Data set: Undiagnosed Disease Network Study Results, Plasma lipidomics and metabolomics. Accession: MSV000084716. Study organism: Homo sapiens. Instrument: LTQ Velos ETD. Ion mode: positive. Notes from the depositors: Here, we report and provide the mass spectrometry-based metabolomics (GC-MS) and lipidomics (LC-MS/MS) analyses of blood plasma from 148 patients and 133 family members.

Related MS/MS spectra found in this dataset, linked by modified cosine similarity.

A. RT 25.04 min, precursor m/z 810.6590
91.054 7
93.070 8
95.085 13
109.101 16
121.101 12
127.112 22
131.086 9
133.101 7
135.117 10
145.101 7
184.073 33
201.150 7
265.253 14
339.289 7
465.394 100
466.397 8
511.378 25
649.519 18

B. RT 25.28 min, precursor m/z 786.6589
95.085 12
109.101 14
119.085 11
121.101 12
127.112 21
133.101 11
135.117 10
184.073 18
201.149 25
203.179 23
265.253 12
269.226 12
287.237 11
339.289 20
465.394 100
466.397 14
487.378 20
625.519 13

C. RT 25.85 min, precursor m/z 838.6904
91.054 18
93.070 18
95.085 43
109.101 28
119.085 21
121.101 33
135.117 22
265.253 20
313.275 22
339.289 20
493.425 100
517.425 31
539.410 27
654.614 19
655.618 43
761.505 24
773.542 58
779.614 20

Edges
B to A: +24.000, +C2
A to C: +28.031, +C2H4

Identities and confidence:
A: Lipid: TG 48:7 (C51H84O6, [M+NH4]+). Only the total of carbons and double bonds is known.
B: Level 3: TG 46:5 | C49H84O6 | [M+NH4]+.
C: Level 3: TG 50:7 | C53H88O6 | [M+NH4]+. Only the total of carbons and double bonds is known.
